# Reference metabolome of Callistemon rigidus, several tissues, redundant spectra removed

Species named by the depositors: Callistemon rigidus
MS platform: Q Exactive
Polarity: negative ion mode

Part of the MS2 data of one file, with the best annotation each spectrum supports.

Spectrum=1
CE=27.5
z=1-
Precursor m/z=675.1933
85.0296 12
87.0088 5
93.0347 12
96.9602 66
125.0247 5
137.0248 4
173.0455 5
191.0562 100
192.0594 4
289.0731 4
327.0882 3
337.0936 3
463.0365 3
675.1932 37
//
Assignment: Ion C32H35O16-, likely [M-H]- of C32H36O16; structure open.
Ranked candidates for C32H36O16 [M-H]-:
  O=C(OC1CC(O)(C(=O)O)CC(O)C1O)C1C(c2ccc(O)cc2)C(C(=O)OC2CC(O)(C(=O)O)CC(O)C2O)C1c1ccc(O)cc1 (in silico): 0.15
  other: 0.85
Fragment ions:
  85.0296 = C4H5O2-
  87.0088 = C3H3O3-
  93.0347 = C6H5O-
  125.0247 = C6H5O3-
  173.0455 = C7H9O5-
  191.0562 = C7H11O6-
  675.1932 = C32H35O16- precursor

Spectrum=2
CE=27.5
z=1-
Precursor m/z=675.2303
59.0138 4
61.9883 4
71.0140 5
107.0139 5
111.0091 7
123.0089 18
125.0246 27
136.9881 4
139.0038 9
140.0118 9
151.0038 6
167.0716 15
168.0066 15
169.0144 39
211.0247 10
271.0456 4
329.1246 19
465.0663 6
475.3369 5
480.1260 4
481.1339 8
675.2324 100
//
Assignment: Ion C33H39O15-, likely [M-H]- of C33H40O15; structure open.
Fragment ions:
  59.0138 = C2H3O2-
  71.0140 = C3H3O2-
  111.0091 = C5H3O3-
  125.0246 = C6H5O3-
  140.0118 = C6H4O4-•
  167.0716 = C9H11O3-
  168.0066 = C7H4O5-•
  169.0144 = C7H5O5-
  211.0247 = C9H7O6-
  271.0456 = C11H11O8-
  329.1246 = C15H21O8-
  675.2324 = C33H39O15- precursor

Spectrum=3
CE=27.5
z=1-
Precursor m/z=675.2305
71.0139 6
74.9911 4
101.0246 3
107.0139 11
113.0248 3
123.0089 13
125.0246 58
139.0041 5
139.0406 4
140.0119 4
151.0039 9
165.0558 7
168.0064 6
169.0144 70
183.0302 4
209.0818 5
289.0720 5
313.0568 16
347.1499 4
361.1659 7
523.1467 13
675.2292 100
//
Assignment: Ion C33H39O15-, likely [M-H]- of C33H40O15; structure open.
Ranked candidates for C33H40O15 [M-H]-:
  COc1cc(CC(CO)C(CO)Cc2ccc(OC3OC(COC(=O)c4cc(O)c(O)c(O)c4)C(O)C(O)C3O)c(OC)c2)ccc1O (in silico): 0.12
  other: 0.88
Fragment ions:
  71.0139 = C3H3O2-
  101.0246 = C4H5O3-
  113.0248 = C5H5O3-
  125.0246 = C6H5O3-
  139.0406 = C7H7O3-
  165.0558 = C9H9O3-
  169.0144 = C7H5O5-
  183.0302 = C8H7O5-
  209.0818 = C11H13O4-
  289.0720 = C15H13O6-
  313.0568 = C13H13O9-
  347.1499 = C19H23O6-
  361.1659 = C20H25O6-
  523.1467 = C24H27O13-
  675.2292 = C33H39O15- precursor

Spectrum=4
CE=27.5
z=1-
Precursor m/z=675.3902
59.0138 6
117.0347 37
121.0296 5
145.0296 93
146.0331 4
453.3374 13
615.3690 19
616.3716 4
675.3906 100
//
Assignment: Composition C41H55O8-; not identified further. Class: Prenol lipids.
Fragment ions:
  59.0138 = C2H3O2-
  117.0347 = C8H5O-
  121.0296 = C7H5O2-
  145.0296 = C9H5O2-
  453.3374 = C30H45O3-
  615.3690 = C39H51O6- loss of C2H4O2
  675.3906 = C41H55O8- precursor

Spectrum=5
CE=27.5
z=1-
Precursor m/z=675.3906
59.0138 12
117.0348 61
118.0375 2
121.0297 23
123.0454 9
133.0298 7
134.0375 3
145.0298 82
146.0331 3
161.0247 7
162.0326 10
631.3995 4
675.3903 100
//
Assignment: Ion C41H55O8-, likely [M-H]- of C41H56O8; structure open. Class: Prenol lipids.
Fragment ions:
  59.0138 = C2H3O2-
  117.0348 = C8H5O-
  121.0297 = C7H5O2-
  123.0454 = C7H7O2-
  133.0298 = C8H5O2-
  145.0298 = C9H5O2-
  161.0247 = C9H5O3-
  162.0326 = C9H6O3-•
  631.3995 = C40H55O6- loss of CO2
  675.3903 = C41H55O8- precursor

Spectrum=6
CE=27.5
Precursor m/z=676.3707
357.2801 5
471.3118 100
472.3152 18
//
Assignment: Not annotated.

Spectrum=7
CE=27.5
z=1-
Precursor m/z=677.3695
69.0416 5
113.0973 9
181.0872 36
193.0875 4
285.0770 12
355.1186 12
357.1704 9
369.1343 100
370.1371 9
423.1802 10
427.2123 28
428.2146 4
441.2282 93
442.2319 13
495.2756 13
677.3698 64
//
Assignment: Composition C40H53O9-; not identified further. Class: Benzopyrans.
Fragment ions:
  113.0973 = C7H13O-
  181.0872 = C10H13O3-
  193.0875 = C11H13O3-
  285.0770 = C16H13O5-
  355.1186 = C20H19O6-
  357.1704 = C21H25O5-
  369.1343 = C21H21O6-
  427.2123 = C25H31O6-
  441.2282 = C26H33O6-
  495.2756 = C30H39O6-
  677.3698 = C40H53O9- precursor

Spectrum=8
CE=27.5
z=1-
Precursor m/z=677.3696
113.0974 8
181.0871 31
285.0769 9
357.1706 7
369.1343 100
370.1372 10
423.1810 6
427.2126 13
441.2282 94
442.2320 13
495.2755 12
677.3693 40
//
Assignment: Composition C40H53O9-; not identified further. Class: Benzopyrans.
Fragment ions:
  113.0974 = C7H13O-
  181.0871 = C10H13O3-
  285.0769 = C16H13O5-
  357.1706 = C21H25O5-
  369.1343 = C21H21O6-
  423.1810 = C25H27O6-
  427.2126 = C25H31O6-
  441.2282 = C26H33O6-
  495.2755 = C30H39O6-
  677.3693 = C40H53O9- precursor

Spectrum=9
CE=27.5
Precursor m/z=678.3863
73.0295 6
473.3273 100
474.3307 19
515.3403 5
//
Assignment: Unassigned.

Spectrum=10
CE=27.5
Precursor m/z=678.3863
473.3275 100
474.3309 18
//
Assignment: Not annotated.

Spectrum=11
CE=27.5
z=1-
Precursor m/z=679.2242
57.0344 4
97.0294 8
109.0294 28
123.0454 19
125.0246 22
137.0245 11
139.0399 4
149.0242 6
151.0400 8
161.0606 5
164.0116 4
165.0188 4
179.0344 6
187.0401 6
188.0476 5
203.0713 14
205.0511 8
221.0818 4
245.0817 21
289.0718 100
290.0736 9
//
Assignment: Composition C32H39O16-; not identified further.
Fragment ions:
  97.0294 = C5H5O2-
  109.0294 = C6H5O2-
  123.0454 = C7H7O2-
  125.0246 = C6H5O3-
  137.0245 = C7H5O3-
  139.0399 = C7H7O3-
  149.0242 = C8H5O3-
  151.0400 = C8H7O3-
  161.0606 = C10H9O2-
  165.0188 = C8H5O4-
  179.0344 = C9H7O4-
  187.0401 = C11H7O3-
  203.0713 = C12H11O3-
  205.0511 = C11H9O4-
  245.0817 = C14H13O4-
  289.0718 = C15H13O6-

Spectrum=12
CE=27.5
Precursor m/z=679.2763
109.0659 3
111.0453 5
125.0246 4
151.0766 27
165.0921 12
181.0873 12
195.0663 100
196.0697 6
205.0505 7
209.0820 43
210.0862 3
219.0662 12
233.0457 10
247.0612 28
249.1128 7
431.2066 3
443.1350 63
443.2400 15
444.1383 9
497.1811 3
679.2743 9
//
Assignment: Unassigned.

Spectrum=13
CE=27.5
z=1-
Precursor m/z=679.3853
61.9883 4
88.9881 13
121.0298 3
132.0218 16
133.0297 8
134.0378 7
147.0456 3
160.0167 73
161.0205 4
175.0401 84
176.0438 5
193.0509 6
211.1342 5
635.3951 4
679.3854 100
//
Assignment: Ion C40H55O9-, likely [M-H]- of C40H56O9; structure open.
Fragment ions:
  88.9881 = C2HO4-
  133.0297 = C8H5O2-
  175.0401 = C10H7O3-
  193.0509 = C10H9O4-
  211.1342 = C12H19O3-
  635.3951 = C39H55O7- loss of CO2
  679.3854 = C40H55O9- precursor

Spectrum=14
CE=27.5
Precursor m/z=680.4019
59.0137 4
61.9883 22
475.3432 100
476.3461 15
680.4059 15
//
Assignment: No annotation.

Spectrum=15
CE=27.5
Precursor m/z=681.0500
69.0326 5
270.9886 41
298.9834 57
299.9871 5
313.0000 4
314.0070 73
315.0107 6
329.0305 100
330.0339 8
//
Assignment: Not annotated.

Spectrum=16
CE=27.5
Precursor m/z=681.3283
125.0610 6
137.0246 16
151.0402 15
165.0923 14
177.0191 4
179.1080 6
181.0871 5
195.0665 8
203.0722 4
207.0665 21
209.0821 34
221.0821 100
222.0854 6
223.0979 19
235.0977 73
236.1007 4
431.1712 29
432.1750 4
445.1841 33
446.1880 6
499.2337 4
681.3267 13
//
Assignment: Not annotated.

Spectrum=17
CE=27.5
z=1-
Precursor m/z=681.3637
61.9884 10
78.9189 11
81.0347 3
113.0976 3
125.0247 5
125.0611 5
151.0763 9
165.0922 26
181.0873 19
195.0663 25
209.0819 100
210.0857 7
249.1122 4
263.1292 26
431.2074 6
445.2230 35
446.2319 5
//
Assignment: Composition C39H53O10-; not identified further. Class: Organooxygen compounds.
Fragment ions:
  125.0247 = C6H5O3-
  125.0611 = C7H9O2-
  151.0763 = C9H11O2-
  165.0922 = C10H13O2-
  181.0873 = C10H13O3-
  195.0663 = C10H11O4-
  209.0819 = C11H13O4-
  263.1292 = C15H19O4-
  431.2074 = C24H31O7-
  445.2230 = C25H33O7-

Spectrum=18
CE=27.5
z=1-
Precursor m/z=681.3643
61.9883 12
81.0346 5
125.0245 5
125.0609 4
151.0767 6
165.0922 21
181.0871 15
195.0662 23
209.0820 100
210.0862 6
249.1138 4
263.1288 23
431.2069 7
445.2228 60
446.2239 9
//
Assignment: Composition C39H53O10-; not identified further. Class: Organooxygen compounds.
Fragment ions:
  81.0346 = C5H5O-
  125.0245 = C6H5O3-
  151.0767 = C9H11O2-
  165.0922 = C10H13O2-
  181.0871 = C10H13O3-
  195.0662 = C10H11O4-
  209.0820 = C11H13O4-
  263.1288 = C15H19O4-
  431.2069 = C24H31O7-
  445.2228 = C25H33O7-

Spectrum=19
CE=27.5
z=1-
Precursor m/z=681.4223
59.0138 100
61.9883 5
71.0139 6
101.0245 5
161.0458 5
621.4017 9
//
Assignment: Composition C37H61O11-; not identified further. Class: Steroids and steroid derivatives.
Fragment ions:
  59.0138 = C2H3O2-
  71.0139 = C3H3O2-
  101.0245 = C4H5O3-
  161.0458 = C6H9O5-
  621.4017 = C35H57O9- loss of C2H4O2

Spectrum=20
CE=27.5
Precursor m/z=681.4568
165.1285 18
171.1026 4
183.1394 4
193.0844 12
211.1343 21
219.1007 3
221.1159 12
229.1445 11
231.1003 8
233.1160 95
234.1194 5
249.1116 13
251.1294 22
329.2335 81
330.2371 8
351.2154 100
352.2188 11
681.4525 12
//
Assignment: Unknown.

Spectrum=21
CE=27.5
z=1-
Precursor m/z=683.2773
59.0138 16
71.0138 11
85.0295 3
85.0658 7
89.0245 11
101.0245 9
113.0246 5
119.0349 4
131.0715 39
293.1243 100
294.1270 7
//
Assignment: Ion formula probably C29H47O18-.
Fragment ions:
  59.0138 = C2H3O2-
  71.0138 = C3H3O2-
  85.0658 = C5H9O-
  89.0245 = C3H5O3-
  101.0245 = C4H5O3-
  113.0246 = C5H5O3-
  131.0715 = C6H11O3-
  293.1243 = C12H21O8-

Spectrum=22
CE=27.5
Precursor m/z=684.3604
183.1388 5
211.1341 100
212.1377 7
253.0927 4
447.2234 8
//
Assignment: No confident match or formula.

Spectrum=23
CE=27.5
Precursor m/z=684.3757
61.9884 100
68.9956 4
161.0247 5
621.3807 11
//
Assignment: No confident match or formula.

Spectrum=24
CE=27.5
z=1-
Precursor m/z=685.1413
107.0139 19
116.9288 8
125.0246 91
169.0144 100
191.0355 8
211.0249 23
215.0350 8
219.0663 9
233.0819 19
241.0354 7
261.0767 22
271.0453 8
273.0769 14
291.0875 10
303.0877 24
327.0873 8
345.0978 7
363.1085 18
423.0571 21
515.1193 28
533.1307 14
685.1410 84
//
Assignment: Composition C32H29O17-; not identified further.
Fragment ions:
  125.0246 = C6H5O3-
  169.0144 = C7H5O5-
  191.0355 = C10H7O4-
  211.0249 = C9H7O6-
  215.0350 = C12H7O4-
  219.0663 = C12H11O4-
  233.0819 = C13H13O4-
  241.0354 = C10H9O7-
  261.0767 = C14H13O5-
  271.0453 = C11H11O8-
  273.0769 = C15H13O5-
  291.0875 = C15H15O6-
  303.0877 = C16H15O6-
  327.0873 = C18H15O6-
  345.0978 = C18H17O7-
  363.1085 = C18H19O8-
  423.0571 = C18H15O12-
  515.1193 = C25H23O12-
  533.1307 = C25H25O13-
  685.1410 = C32H29O17- precursor

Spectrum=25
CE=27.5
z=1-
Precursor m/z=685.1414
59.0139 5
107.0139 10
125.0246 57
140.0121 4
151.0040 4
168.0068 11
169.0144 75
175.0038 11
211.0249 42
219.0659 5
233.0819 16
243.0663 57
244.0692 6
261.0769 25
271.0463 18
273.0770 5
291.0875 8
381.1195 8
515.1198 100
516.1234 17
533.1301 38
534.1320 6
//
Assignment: Ion C32H29O17-, likely [M-H]- of C32H30O17; structure open.
Fragment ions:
  59.0139 = C2H3O2-
  125.0246 = C6H5O3-
  168.0068 = C7H4O5-•
  169.0144 = C7H5O5-
  211.0249 = C9H7O6-
  219.0659 = C12H11O4-
  233.0819 = C13H13O4-
  243.0663 = C14H11O4-
  261.0769 = C14H13O5-
  271.0463 = C11H11O8-
  273.0770 = C15H13O5-
  291.0875 = C15H15O6-
  381.1195 = C18H21O9-
  515.1198 = C25H23O12-
  533.1301 = C25H25O13-
